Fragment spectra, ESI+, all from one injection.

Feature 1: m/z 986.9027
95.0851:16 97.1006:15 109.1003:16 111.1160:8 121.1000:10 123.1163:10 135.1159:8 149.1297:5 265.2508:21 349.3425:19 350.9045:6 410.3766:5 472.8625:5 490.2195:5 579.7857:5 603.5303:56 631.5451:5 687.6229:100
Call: Level 3: TG 60:3 | C63H116O6 | [M+NH4]+. Only the total of carbons and double bonds is known. Elutes at 72.2 min.
Peaks: 95.0851 C7H11+; 97.1006 C7H13+; 109.1003 C8H13+; 111.1160 C8H15+; 121.1000 C9H13+; 123.1163 C9H15+; 135.1159 C10H15+; 265.2508 C18H33O+; 349.3425 C24H45O+; 410.3766 C29H48N+; 603.5303 C39H71O4+; 687.6229 C45H83O4+

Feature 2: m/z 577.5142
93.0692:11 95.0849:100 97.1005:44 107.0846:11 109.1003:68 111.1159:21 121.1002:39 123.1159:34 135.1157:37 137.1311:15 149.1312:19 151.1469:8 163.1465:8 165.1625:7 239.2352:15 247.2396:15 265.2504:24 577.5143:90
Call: The ion is C37H69O4+. Likely class: Glycerolipids. Elutes at 69.3 min.
Peaks: 93.0692 C7H9+; 95.0849 C7H11+; 97.1005 C7H13+; 107.0846 C8H11+; 109.1003 C8H13+; 111.1159 C8H15+; 121.1002 C9H13+; 123.1159 C9H15+; 135.1157 C10H15+; 137.1311 C10H17+; 149.1312 C11H17+; 151.1469 C11H19+; 163.1465 C12H19+; 165.1625 C12H21+; 239.2352 C16H31O+; 247.2396 C18H31+; 265.2504 C18H33O+; 577.5143 C37H69O4+ precursor

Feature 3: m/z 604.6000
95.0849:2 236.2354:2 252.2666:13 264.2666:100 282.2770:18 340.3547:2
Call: ceramide; Cer 18:1;O2/22:0; C40H79NO3; [M+H-H2O]+. Elutes at 58.0 min.
Peaks: 252.2666 C17H34N+; 264.2666 C18H34N+; 282.2770 C18H36NO+

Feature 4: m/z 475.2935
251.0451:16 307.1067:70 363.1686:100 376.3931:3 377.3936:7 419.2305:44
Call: Ion C28H44O4P+, likely [M+H]+ of C28H43O4P; structure open. Likely class: Organic phosphoric acids and derivatives. Elutes at 60.7 min.
Peaks: 251.0451 C12H12O4P+; 307.1067 C16H20O4P+; 363.1686 C20H28O4P+; 419.2305 C24H36O4P+ (C4H8 lost)
Ranked candidates for C28H43O4P [M+H]+: bis(2,4-ditert-butylphenyl) hydrogen phosphate, CC(C)(C)c1ccc(OP(=O)(O)Oc2ccc(C(C)(C)C)cc2C(C)(C)C)c(C(C)(C)C)c1: 0.36; other: 0.64

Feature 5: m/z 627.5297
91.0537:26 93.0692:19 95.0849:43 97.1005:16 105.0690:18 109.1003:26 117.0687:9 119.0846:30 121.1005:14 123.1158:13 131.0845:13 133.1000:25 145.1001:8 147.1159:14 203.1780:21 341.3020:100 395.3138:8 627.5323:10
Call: Ion C41H71O4+, likely [M+H-H2O]+ of C41H72O5; structure open. Likely class: Glycerolipids. Elutes at 72.7 min.
Peaks: 91.0537 C7H7+; 93.0692 C7H9+; 95.0849 C7H11+; 97.1005 C7H13+; 105.0690 C8H9+; 109.1003 C8H13+; 117.0687 C9H9+; 119.0846 C9H11+; 121.1005 C9H13+; 123.1158 C9H15+; 131.0845 C10H11+; 133.1000 C10H13+; 145.1001 C11H13+; 147.1159 C11H15+; 203.1780 C15H23+; 341.3020 C21H41O3+; 395.3138 C24H43O4+; 627.5323 C41H71O4+ precursor

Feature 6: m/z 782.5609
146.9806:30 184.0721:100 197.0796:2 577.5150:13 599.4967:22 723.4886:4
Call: The ion is C42H82NNaO8P+. Likely class: Glycerophospholipids. Elutes at 64.6 min.
Peaks: 146.9806 C2H5NaO4P+; 577.5150 C37H69O4+

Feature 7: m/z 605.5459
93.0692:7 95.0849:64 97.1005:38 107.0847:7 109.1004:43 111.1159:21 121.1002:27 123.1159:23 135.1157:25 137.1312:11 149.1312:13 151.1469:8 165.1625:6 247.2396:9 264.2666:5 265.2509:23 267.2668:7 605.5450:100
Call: Ion C39H73O4+, likely [M+H-H2O]+ of C39H74O5; structure open. Likely class: Glycerolipids. Elutes at 61.5 min.
Peaks: 93.0692 C7H9+; 95.0849 C7H11+; 97.1005 C7H13+; 107.0847 C8H11+; 109.1004 C8H13+; 111.1159 C8H15+; 121.1002 C9H13+; 123.1159 C9H15+; 135.1157 C10H15+; 137.1312 C10H17+; 149.1312 C11H17+; 151.1469 C11H19+; 165.1625 C12H21+; 247.2396 C18H31+; 265.2509 C18H33O+; 267.2668 C18H35O+; 605.5450 C39H73O4+ precursor

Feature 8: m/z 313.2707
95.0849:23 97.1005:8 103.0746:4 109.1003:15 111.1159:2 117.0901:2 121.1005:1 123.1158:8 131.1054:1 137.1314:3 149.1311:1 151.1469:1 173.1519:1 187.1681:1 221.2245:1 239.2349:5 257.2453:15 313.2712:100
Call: The ion is C19H37O3+. Likely class: Glycerolipids. Elutes at 56.7 min.
Peaks: 95.0849 C7H11+; 97.1005 C7H13+; 103.0746 C5H11O2+; 109.1003 C8H13+; 111.1159 C8H15+; 117.0901 C6H13O2+; 123.1158 C9H15+; 137.1314 C10H17+; 151.1469 C11H19+; 173.1519 C10H21O2+; 187.1681 C11H23O2+; 221.2245 C16H29+ (C3H8O3 lost); 239.2349 C16H31O+ (C3H6O2 lost); 257.2453 C16H33O2+ (C3H4O lost); 313.2712 C19H37O3+ precursor

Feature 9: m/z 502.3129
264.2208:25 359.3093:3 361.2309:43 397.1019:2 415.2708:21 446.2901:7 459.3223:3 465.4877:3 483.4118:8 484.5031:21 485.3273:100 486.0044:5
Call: No confident match or formula. Elutes at 67.6 min.

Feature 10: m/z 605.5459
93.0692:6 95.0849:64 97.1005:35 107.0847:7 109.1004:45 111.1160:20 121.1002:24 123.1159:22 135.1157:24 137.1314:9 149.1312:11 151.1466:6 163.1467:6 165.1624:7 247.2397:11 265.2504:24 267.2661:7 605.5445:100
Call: Ion C39H73O4+, likely [M+H-H2O]+ of C39H74O5; structure open. Likely class: Glycerolipids. Elutes at 55.9 min.
Peaks: 93.0692 C7H9+; 95.0849 C7H11+; 97.1005 C7H13+; 107.0847 C8H11+; 109.1004 C8H13+; 111.1160 C8H15+; 121.1002 C9H13+; 123.1159 C9H15+; 135.1157 C10H15+; 137.1314 C10H17+; 149.1312 C11H17+; 151.1466 C11H19+; 163.1467 C12H19+; 165.1624 C12H21+; 247.2397 C18H31+; 265.2504 C18H33O+; 267.2661 C18H35O+; 605.5445 C39H73O4+ precursor

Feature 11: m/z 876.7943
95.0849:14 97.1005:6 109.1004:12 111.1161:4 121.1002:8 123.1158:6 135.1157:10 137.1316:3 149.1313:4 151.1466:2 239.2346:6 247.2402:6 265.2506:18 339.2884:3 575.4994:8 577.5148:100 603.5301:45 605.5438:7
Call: Lipid: TG 52:2 (C55H102O6, [M+NH4]+). Sum composition; the individual chains are not resolved. Elutes at 69.2 min.
Peaks: 95.0849 C7H11+; 97.1005 C7H13+; 109.1004 C8H13+; 111.1161 C8H15+; 121.1002 C9H13+; 123.1158 C9H15+; 135.1157 C10H15+; 149.1313 C11H17+; 239.2346 C16H31O+; 247.2402 C18H31+; 265.2506 C18H33O+; 575.4994 C37H67O4+; 577.5148 C37H69O4+; 603.5301 C39H71O4+; 605.5438 C39H73O4+

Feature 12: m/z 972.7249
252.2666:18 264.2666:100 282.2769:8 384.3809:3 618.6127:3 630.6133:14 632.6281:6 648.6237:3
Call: Ion C54H102NO13+, likely [M+H]+ of C54H101NO13; structure open. Likely class: Sphingolipids. Elutes at 55.7 min.
Peaks: 252.2666 C17H34N+; 264.2666 C18H34N+; 282.2769 C18H36NO+; 630.6133 C42H80NO2+; 632.6281 C42H82NO2+

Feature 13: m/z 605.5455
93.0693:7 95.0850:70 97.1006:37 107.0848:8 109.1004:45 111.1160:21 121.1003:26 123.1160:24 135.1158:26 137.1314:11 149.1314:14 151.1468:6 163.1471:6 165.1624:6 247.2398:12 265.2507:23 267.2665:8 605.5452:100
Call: Ion C39H73O4+, likely [M+H-H2O]+ of C39H74O5; structure open. Likely class: Glycerolipids. Elutes at 64.8 min.
Peaks: 93.0693 C7H9+; 95.0850 C7H11+; 97.1006 C7H13+; 107.0848 C8H11+; 109.1004 C8H13+; 111.1160 C8H15+; 121.1003 C9H13+; 123.1160 C9H15+; 135.1158 C10H15+; 137.1314 C10H17+; 149.1314 C11H17+; 151.1468 C11H19+; 163.1471 C12H19+; 165.1624 C12H21+; 247.2398 C18H31+; 265.2507 C18H33O+; 267.2665 C18H35O+; 605.5452 C39H73O4+ precursor

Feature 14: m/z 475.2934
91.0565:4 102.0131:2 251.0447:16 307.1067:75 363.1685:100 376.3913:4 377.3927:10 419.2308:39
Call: Ion C28H44O4P+, likely [M+H]+ of C28H43O4P; structure open. Likely class: Organic phosphoric acids and derivatives. Elutes at 58.6 min.
Peaks: 251.0447 C12H12O4P+; 307.1067 C16H20O4P+; 363.1685 C20H28O4P+; 419.2308 C24H36O4P+ (C4H8 lost)
Ranked candidates for C28H43O4P [M+H]+: bis(2,4-ditert-butylphenyl) hydrogen phosphate, CC(C)(C)c1ccc(OP(=O)(O)Oc2ccc(C(C)(C)C)cc2C(C)(C)C)c(C(C)(C)C)c1: 0.35; other: 0.65

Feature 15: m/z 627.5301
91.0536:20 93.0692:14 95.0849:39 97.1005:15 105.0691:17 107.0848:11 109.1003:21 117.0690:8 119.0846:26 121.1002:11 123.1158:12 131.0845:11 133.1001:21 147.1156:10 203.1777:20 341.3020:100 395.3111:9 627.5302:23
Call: Ion C41H71O4+, likely [M+H-H2O]+ of C41H72O5; structure open. Likely class: Glycerolipids. Elutes at 55.9 min.
Peaks: 91.0536 C7H7+; 93.0692 C7H9+; 95.0849 C7H11+; 97.1005 C7H13+; 105.0691 C8H9+; 107.0848 C8H11+; 109.1003 C8H13+; 117.0690 C9H9+; 119.0846 C9H11+; 121.1002 C9H13+; 123.1158 C9H15+; 131.0845 C10H11+; 133.1001 C10H13+; 147.1156 C11H15+; 203.1777 C15H23+; 341.3020 C21H41O3+; 395.3111 C24H43O4+; 627.5302 C41H71O4+ precursor

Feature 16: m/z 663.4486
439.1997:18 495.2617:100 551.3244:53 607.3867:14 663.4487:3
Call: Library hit: Tris(2,4-di-tert-butylphenyl)phosphate; C42H63O4P; [M+H]+; CC(C)(C)c1ccc(OP(=O)(Oc2ccc(C(C)(C)C)cc2C(C)(C)C)Oc2ccc(C(C)(C)C)cc2C(C)(C)C)c(C(C)(C)C)c1. Regioisomers cannot be ruled out by MS2. Compound class: Organic acids and derivatives > Organic phosphoric acids and derivatives. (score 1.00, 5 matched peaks). Elutes at 56.7 min.
Peaks: 439.1997 C26H32O4P+; 495.2617 C30H40O4P+; 551.3244 C34H48O4P+; 607.3867 C38H56O4P+ (C4H8 lost); 663.4487 C42H64O4P+ precursor

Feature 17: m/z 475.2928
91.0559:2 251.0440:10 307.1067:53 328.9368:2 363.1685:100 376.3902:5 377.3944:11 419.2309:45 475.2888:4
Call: Ion C28H44O4P+, likely [M+H]+ of C28H43O4P; structure open. Likely class: Organic phosphoric acids and derivatives. Elutes at 57.5 min.
Peaks: 251.0440 C12H12O4P+; 307.1067 C16H20O4P+; 363.1685 C20H28O4P+; 419.2309 C24H36O4P+ (C4H8 lost); 475.2888 C28H44O4P+ precursor
Ranked candidates for C28H43O4P [M+H]+: bis(2,4-ditert-butylphenyl) hydrogen phosphate, CC(C)(C)c1ccc(OP(=O)(O)Oc2ccc(C(C)(C)C)cc2C(C)(C)C)c(C(C)(C)C)c1: 0.35; other: 0.65

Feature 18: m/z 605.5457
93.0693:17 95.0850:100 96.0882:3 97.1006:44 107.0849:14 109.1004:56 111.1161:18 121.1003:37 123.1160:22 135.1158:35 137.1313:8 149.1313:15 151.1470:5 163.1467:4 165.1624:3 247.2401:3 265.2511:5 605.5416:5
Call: Ion C39H73O4+, likely [M+H-H2O]+ of C39H74O5; structure open. Likely class: Glycerolipids. Elutes at 72.3 min.
Peaks: 93.0693 C7H9+; 95.0850 C7H11+; 97.1006 C7H13+; 107.0849 C8H11+; 109.1004 C8H13+; 111.1161 C8H15+; 121.1003 C9H13+; 123.1160 C9H15+; 135.1158 C10H15+; 137.1313 C10H17+; 149.1313 C11H17+; 151.1470 C11H19+; 163.1467 C12H19+; 265.2511 C18H33O+; 605.5416 C39H73O4+ precursor

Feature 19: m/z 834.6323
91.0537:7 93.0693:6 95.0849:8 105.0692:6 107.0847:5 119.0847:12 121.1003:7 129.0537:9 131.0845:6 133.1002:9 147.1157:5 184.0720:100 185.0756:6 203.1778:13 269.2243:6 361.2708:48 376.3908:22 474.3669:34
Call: The ion is C49H89NO7P+. Likely class: Glycerophospholipids. Elutes at 56.5 min.
Peaks: 91.0537 C7H7+; 93.0693 C7H9+; 95.0849 C7H11+; 105.0692 C8H9+; 107.0847 C8H11+; 119.0847 C9H11+; 121.1003 C9H13+; 129.0537 C6H9O3+; 131.0845 C10H11+; 133.1002 C10H13+; 147.1157 C11H15+; 184.0720 C5H15NO4P+; 203.1778 C15H23+; 269.2243 C20H29+; 361.2708 C23H37O3+; 376.3908 C26H50N+; 474.3669 C26H53NO4P+

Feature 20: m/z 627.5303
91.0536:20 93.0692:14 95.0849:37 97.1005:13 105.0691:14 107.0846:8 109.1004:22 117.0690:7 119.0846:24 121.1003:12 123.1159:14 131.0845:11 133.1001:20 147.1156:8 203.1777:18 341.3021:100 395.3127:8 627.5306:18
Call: Ion C41H71O4+, likely [M+H-H2O]+ of C41H72O5; structure open. Likely class: Glycerolipids. Elutes at 61.5 min.
Peaks: 91.0536 C7H7+; 93.0692 C7H9+; 95.0849 C7H11+; 97.1005 C7H13+; 105.0691 C8H9+; 107.0846 C8H11+; 109.1004 C8H13+; 117.0690 C9H9+; 119.0846 C9H11+; 121.1003 C9H13+; 123.1159 C9H15+; 131.0845 C10H11+; 133.1001 C10H13+; 147.1156 C11H15+; 203.1777 C15H23+; 341.3021 C21H41O3+; 395.3127 C24H43O4+; 627.5306 C41H71O4+ precursor

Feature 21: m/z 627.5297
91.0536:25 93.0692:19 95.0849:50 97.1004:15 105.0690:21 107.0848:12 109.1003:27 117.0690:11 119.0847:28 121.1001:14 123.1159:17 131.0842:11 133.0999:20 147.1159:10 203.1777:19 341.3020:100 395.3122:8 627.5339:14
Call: Ion C41H71O4+, likely [M+H-H2O]+ of C41H72O5; structure open. Likely class: Glycerolipids. Elutes at 64.7 min.
Peaks: 91.0536 C7H7+; 93.0692 C7H9+; 95.0849 C7H11+; 97.1004 C7H13+; 105.0690 C8H9+; 107.0848 C8H11+; 109.1003 C8H13+; 117.0690 C9H9+; 119.0847 C9H11+; 121.1001 C9H13+; 123.1159 C9H15+; 131.0842 C10H11+; 133.0999 C10H13+; 147.1159 C11H15+; 203.1777 C15H23+; 341.3020 C21H41O3+; 395.3122 C24H43O4+; 627.5339 C41H71O4+ precursor

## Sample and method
Species: Homo sapiens
Instrument: LTQ Orbitrap Velos
Study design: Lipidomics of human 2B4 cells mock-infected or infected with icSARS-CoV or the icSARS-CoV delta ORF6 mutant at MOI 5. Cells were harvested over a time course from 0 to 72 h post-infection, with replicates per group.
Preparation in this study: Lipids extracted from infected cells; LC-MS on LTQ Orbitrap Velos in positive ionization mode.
Sample metadata: method: lipidomics, positive ionization, LTQ Orbitrap Velos; material: cells; strain: 2B4; time: 72 h post-infection; treatment: mock infection; dose: MOI 5
Title: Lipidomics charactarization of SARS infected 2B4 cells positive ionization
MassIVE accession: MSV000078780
